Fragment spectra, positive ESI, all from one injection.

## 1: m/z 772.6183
moz: 123.115; height: 58 / moz: 164.008; height: 164 / moz: 178.157; height: 65 / moz: 184.072; height: 999; assignment: C5H15NO4P+ / moz: 184.179; height: 61 / moz: 185.074; height: 124 /
moz: 195.153; height: 61 / moz: 322.067; height: 64 / moz: 391.305; height: 53 / moz: 452.480; height: 88; assignment: C30H62NO+ / moz: 466.531; height: 142; assignment: C32H68N+ / moz: 710.543; height: 87; assignment: C41H77NO6P+ /
moz: 770.589; height: 55 / moz: 772.620; height: 54; assignment: C44H87NO7P+ (precursor)
Annotation: Lipid: PC O-36:2 (C44H86NO7P, [M+H]+). It comes off at 11.9 min.

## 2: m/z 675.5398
moz: 101.086; height: 92 / moz: 133.089; height: 98 / moz: 139.090; height: 101 / moz: 184.072; height: 999 / moz: 230.250; height: 97 / moz: 264.271; height: 106 /
moz: 289.245; height: 92 / moz: 292.300; height: 86; assignment: C20H38N+ / moz: 310.280; height: 83 / moz: 311.258; height: 82; assignment: C19H35O3+ / moz: 397.269; height: 91; assignment: C19H42O6P+ / moz: 438.498; height: 115 /
moz: 439.498; height: 82; assignment: C29H63N2+ / moz: 672.628; height: 135
Annotation: SM 32:1;O2, C37H75N2O6P, [M+H]+; sphingomyelin by its class-specific fragments. Only the total of carbons and double bonds is known. It comes off at 10.4 min.

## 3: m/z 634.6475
moz: 125.128; height: 91 / moz: 126.889; height: 87 / moz: 268.299; height: 999; assignment: C18H38N+ / moz: 269.299; height: 432 / moz: 282.143; height: 90 / moz: 286.311; height: 415; assignment: C18H40NO+ /
moz: 331.334; height: 97; assignment: C24H43+ / moz: 336.232; height: 107 / moz: 349.339; height: 143 / moz: 366.370; height: 148 / moz: 616.638; height: 191; assignment: C42H82NO+ / moz: 617.637; height: 147 /
moz: 618.655; height: 156 / moz: 634.641; height: 123
Annotation: Ion formula C42H84NO2+; adduct and structure open. Confidence 0.92. It comes off at 10.0 min.

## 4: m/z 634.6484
moz: 197.182; height: 107 / moz: 199.773; height: 99 / moz: 231.135; height: 101 / moz: 268.298; height: 999; assignment: C18H38N+ / moz: 269.301; height: 208 / moz: 286.309; height: 182; assignment: C18H40NO+ /
moz: 287.319; height: 195 / moz: 308.333; height: 114; assignment: C21H42N+ / moz: 366.375; height: 221; assignment: C24H48NO+ / moz: 366.411; height: 98; assignment: C25H52N+ / moz: 424.351; height: 112 / moz: 615.486; height: 107 /
moz: 616.635; height: 254; assignment: C42H82NO+ / moz: 617.643; height: 172
Annotation: Ion formula C42H84NO2+; adduct and structure open. Confidence 0.97. It comes off at 9.7 min.

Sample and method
Study organism: Pseudomonas aeruginosa group
MS platform: maXis
Study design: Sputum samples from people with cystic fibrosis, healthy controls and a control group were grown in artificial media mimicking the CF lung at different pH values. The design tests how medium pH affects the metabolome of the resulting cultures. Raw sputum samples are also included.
Sample metadata: health: cystic fibrosis; material: sputum (uncultured)
Data set: WinCF pH Experiments
Keywords: cystic fibrosis
Accession: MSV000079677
